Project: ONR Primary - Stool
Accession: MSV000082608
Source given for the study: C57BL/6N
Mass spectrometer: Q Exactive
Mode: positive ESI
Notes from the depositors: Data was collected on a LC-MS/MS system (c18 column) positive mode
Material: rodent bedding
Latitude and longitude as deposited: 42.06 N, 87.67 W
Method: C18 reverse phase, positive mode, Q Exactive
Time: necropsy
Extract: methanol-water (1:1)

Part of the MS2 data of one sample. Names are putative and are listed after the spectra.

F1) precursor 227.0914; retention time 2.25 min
73.0286	420	C3H5O2+
123.0442	108	C7H7O2+
140.0467	439	C7H8O3+•
153.0546	45	C8H9O3+
155.0702	765	C8H11O3+
167.0704	60	C9H11O3+
180.0653	51
181.0494	999	C9H9O4+
181.0850	44	C10H13O3+
209.0807	277	C11H13O4+
227.0907	149	precursor
F2) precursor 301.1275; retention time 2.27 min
73.0286	392	C3H5O2+
123.0439	57	C7H7O2+
140.0468	284	C7H8O3+•
155.0701	999	C8H11O3+
156.0722	50
181.0495	642	C9H9O4+
209.0811	88	C11H13O4+
227.0903	328
241.0872	46
273.0280	67
288.8737	40
F3) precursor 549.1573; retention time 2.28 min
205.0472	576	C9H10NaO4+
206.0518	23
267.0835	287	C11H16NaO6+
305.0630	70	C13H14NaO7+
549.1570	999	precursor
F4) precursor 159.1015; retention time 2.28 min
57.0339	482	C3H5O+
57.0703	999	C4H9+
85.0648	538	C5H9O+
103.0542	259
103.0753	355	C5H11O2+
131.0490	433
132.0805	50
159.1021	424	precursor
F5) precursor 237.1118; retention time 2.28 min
79.0543	208	C6H7+
81.0699	239	C6H9+
83.0491	324	C5H7O+
97.0646	199	C6H9O+
105.0695	173	C8H9+
107.0490	353	C7H7O+
107.0852	192	C8H11+
121.0649	324	C8H9O+
121.1010	196	C9H13+
125.0596	230	C7H9O2+
133.0646	245	C9H9O+
135.0439	398	C8H7O2+
135.0802	288	C9H11O+
145.1007	133	C11H13+
149.0960	330	C10H13O+
151.0388	147	C8H7O3+
153.0547	328	C8H9O3+
159.0802	200	C11H11O+
161.0596	328	C10H9O2+
177.0544	159	C10H9O3+
177.0909	477	C11H13O2+
179.0704	313	C10H11O3+
191.1066	415	C12H15O2+
193.0858	999	C11H13O3+
205.0539	174
219.1008	325	C13H15O3+
219.1372	130
237.1120	529	precursor
F6) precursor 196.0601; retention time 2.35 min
65.0389	122	C5H5+
95.0491	88	C6H7O+
111.0441	150	C6H7O2+
113.9636	264
122.0598	90	C7H8NO+
123.0440	81	C7H7O2+
131.9743	48
135.0435	43	C8H7O2+
137.0595	44	C8H9O2+
141.0543	144	C7H9O3+
145.0286	152
150.0549	889	C8H8NO2+
151.0391	111	C8H7O3+
177.0546	261
178.0495	999	C9H8NO3+
F7) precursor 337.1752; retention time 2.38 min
72.0810	58	C4H10N+
144.1018	82	C7H14NO2+
145.0284	278	C9H5O2+
161.1287	158	C7H17N2O2+
177.0545	999	C10H9O3+
337.1768	131	precursor
F8) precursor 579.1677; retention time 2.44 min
190.0226	27
205.0470	555	C9H10NaO4+
267.0834	303	C11H16NaO6+
301.0733	163
335.0746	77	C14H16NaO8+
579.1679	999	precursor
F9) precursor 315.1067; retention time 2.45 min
73.0286	180	C3H5O2+
150.0547	270
151.0392	138	C8H7O3+
152.0426	137
153.0546	999	C8H9O3+
155.0709	45	C8H11O3+
179.0705	80	C10H11O3+
181.0496	222	C9H9O4+
197.0810	187	C10H13O4+
223.0615	84
225.0759	168	C11H13O5+
269.1016	311	C13H17O6+
F10) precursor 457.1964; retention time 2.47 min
70.0656	72	C4H8N+
72.0810	632	C4H10N+
74.8811	41
177.0549	179	C10H9O3+
201.0543	999	C12H9O3+
256.0605	594	C14H10NO4+
298.1075	331	C17H16NO4+
323.0913	731	C19H15O5+
422.1588	560	C24H24NO6+
423.1642	56
439.1852	691	C24H27N2O6+
457.1985	158	precursor
F11) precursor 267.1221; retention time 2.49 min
105.0697	54	C8H9+
133.0647	92	C9H9O+
146.0357	70
161.0596	306	C10H9O2+
177.0540	44	C10H9O3+
178.0623	999	C10H10O3+•
179.0658	47
191.0701	93	C11H11O3+
193.0858	311	C11H13O3+
267.1202	49	precursor
F12) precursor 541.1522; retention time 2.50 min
61.9298	45
167.0305	52	C6H8NaO4+
169.0511	49
177.0540	103	C10H9O3+
185.0407	62
200.8461	50
203.0522	292	C6H12NaO6+
229.8501	66
361.0887	999	C16H18NaO8+
379.1001	794	C16H20NaO9+
380.1025	70
541.1517	959	precursor
F13) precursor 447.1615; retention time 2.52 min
52.0110	24
85.9169	27
107.0483	31	C7H7O+
147.0878	27
177.0538	54	C10H9O3+
205.0467	348	C9H10NaO4+
250.0809	539	C11H15NaO5+•
251.0838	30
427.8446	40
447.1626	999	precursor
F14) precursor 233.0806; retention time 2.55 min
128.0618	57
129.0697	468	C10H9+
131.0855	110	C10H11+
145.0648	51	C10H9O+
155.0491	133	C11H7O+
157.0647	229	C11H9O+
158.0726	130	C11H10O+•
161.0962	46	C11H13O+
172.0521	58
173.0596	103	C11H9O2+
174.0674	999	C11H10O2+•
175.0749	225	C11H11O2+
183.0438	46	C12H7O2+
187.0752	888	C12H11O2+
188.0793	66
189.0908	946	C12H13O2+
190.0941	78
201.0542	94	C12H9O3+
205.0495	136	C11H9O4+
215.0700	539	C13H11O3+
216.0744	44
233.0806	929	precursor
F15) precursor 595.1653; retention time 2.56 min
70.0653	73
113.0596	72	C6H9O2+
295.0593	442	C17H11O5+
307.0593	334	C18H11O5+
325.0701	999	C18H13O6+
326.0740	81
337.0699	528	C19H13O6+
349.0703	328
351.0862	127	C20H15O6+
355.0814	271	C19H15O7+
361.0702	146
365.1021	85	C21H17O6+
375.0867	79
379.0810	631
380.0842	74
391.0809	241
403.0806	217
409.0914	416
421.0916	275
427.1021	334	C22H19O9+
439.1022	247
457.1125	509	C23H21O10+
475.1212	78
481.1129	176	C25H21O10+
499.1234	88	C25H23O11+
511.1235	100	C26H23O11+
523.1232	97	C27H23O11+
541.1333	92	C27H25O12+
F16) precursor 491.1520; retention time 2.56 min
205.0470	999	C9H10NaO4+
266.0757	186	C11H15NaO6+•
267.0826	41
491.1516	226	precursor
F17) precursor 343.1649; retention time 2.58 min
145.0284	112	C9H5O2+
177.0545	999	C10H9O3+
178.0576	49
181.0493	246	C9H9O4+
248.1279	780	C14H18NO3+
249.1311	50
343.1653	295	precursor
F18) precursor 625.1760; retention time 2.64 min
108.0068	65
151.0383	246	C8H7O3+
177.0543	71	C10H9O3+
181.0496	69	C9H9O4+
277.1539	73
284.7551	68
325.0702	431	C18H13O6+
337.0690	290
353.3172	67
355.0802	999	C19H15O7+
356.0822	91
365.1006	71	C21H17O6+
367.0814	607	C20H15O7+
368.0862	90
379.0791	372
381.0983	124
385.0933	294
391.0757	70
409.0908	616
421.0898	340
433.0900	135
438.4249	89
439.1023	440
451.1056	130
457.1124	298	C23H21O10+
469.1119	312
487.1216	518	C24H23O11+
589.1513	80
F19) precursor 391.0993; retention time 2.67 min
72.0811	15
145.0282	64	C9H5O2+
147.0440	165
166.9319	16
177.0544	170	C10H9O3+
179.0317	15	C7H8NaO4+
197.0418	60	C7H10NaO5+
199.0366	127	C10H8NaO3+
215.0527	231	C7H12NaO6+
349.0852	17
373.0891	35	C17H18NaO8+
377.3320	18
391.0998	999	precursor
F20) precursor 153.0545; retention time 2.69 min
55.0183	21	C3H3O+
65.0389	65	C5H5+
69.0338	270	C4H5O+
79.0544	197	C6H7+
81.0336	22	C5H5O+
81.0700	18	C6H9+
83.0128	69	C4H3O2+
91.0542	44	C7H7+
97.0647	45	C6H9O+
101.0233	76	C4H5O3+
107.0490	189	C7H7O+
111.0440	20	C6H7O2+
125.0596	20	C7H9O2+
135.0439	150	C8H7O2+
153.0545	999	precursor

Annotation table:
F1 (227.0914): The ion is C11H15O5+. Likely class: Organooxygen compounds.
F2 (301.1275): Likely formula C14H20O7 ([M+H]+, ion C14H21O7+).
Possible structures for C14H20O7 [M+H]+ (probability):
COc1cc(C(=O)CCO)cc(OC)c1OC(CO)CO (in silico): 0.08
COc1cc(C(=O)CCOCC(O)CO)cc(OC)c1O (in silico): 0.06
not listed: 0.86
F3 (549.1573): Likely formula C24H30O13 ([M+Na]+, ion C24H30NaO13+).
Possible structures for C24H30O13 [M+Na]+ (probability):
COc1cc(C(O)C(O)CO)cc(OC)c1OC1OC(COC(=O)c2ccc(O)cc2)C(O)C(O)C1O (in silico): 0.18
not listed: 0.82
F4 (159.1015): The ion is C8H15O3+.
Possible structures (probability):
3-oxopropyl 3-methylbutanoate, CC(C)CC(=O)OCCC=O as [M+H]+: 0.07
pentanoic acid 2,3-dihydroxy-propyl ester, CCCCC(=O)OCC(O)CO as [M+H-H2O]+: 0.04
1,3-dihydroxypropan-2-yl 3-methylbutanoate, CC(C)CC(=O)OC(CO)CO as [M+H-H2O]+: 0.03
not listed: 0.86
F5 (237.1118): The ion is C13H17O4+.
F6 (196.0601): Likely formula C9H9NO4 ([M+H]+, ion C9H10NO4+).
Possible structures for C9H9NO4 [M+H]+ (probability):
2-Hydroxy-7-methoxy-2H-1,4-benzoxazin-3(4H)-one, COc1ccc2c(c1)OC(O)C(=O)N2: 0.33
not listed: 0.67
F7 (337.1752): Likely formula C17H24N2O5 ([M+H]+, ion C17H25N2O5+).
F8 (579.1677): Likely formula C25H32O14 ([M+Na]+, ion C25H32NaO14+).
Possible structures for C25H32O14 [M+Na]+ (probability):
COc1cc(C(=O)OCC2OC(Oc3c(OC)cc(C(O)C(O)CO)cc3OC)C(O)C(O)C2O)ccc1O (in silico): 0.13
not listed: 0.87
F9 (315.1067): Best ion formula, uncertain: C14H19O8+.
F10 (457.1964): Likely formula C24H28N2O7 ([M+H]+, ion C24H29N2O7+).
Possible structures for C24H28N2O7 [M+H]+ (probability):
COc1cc(C2c3cc(O)c(OC)cc3C=C(C(=O)O)C2C(=O)NCCCCN)ccc1O (in silico): 0.15
not listed: 0.85
F11 (267.1221): The ion is C14H19O5+.
F12 (541.1522): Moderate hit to Sibiricose A5, C(=Cc1ccc(O)c(OC)c1)C(=O)OC1C(O)C(CO)OC1(CO)OC1OC(CO)C(O)C(O)C1O; C22H30O14 as [M+Na]+. The formula is firmer than the structure.
F13 (447.1615): Likely formula C21H28O9 ([M+Na]+, ion C21H28NaO9+).
Possible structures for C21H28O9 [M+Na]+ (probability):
COc1cc(C(O)C(CO)Oc2c(OC)cc(CC(O)CO)cc2OC)ccc1O: 0.46
COc1cc(C(O)C(CO)Oc2c(OC)cc(C(C)O)cc2OC)cc(OC)c1O: 0.08
not listed: 0.46
F14 (233.0806): The ion is C13H13O4+.
F15 (595.1653): The ion is C27H31O15+.
F16 (491.1520): Likely formula C22H28O11 ([M+Na]+, ion C22H28NaO11+).
Possible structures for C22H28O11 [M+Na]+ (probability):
COc1cc(C(=O)C(CO)Oc2c(OC)cc(C(O)C(O)CO)cc2OC)cc(OC)c1O (in silico): 0.19
not listed: 0.81
F17 (343.1649): Likely formula C19H22N2O4 ([M+H]+, ion C19H23N2O4+).
F18 (625.1760): The ion is C28H33O16+.
F19 (391.0993): Level 3: C17H20O9 | [M+Na]+ | 3-O-Feruloylquinic acid or isomer | COc1cc(C=CC(=O)OC2CC(O)(C(=O)O)CC(O)C2O)ccc1O The spectrum does not separate it from Methyl chlorogenate (COC(=O)C1(O)CC(O)C(O)C(OC(=O)C=Cc2ccc(O)c(O)c2)C1).
F20 (153.0545): The ion is C8H9O3+.
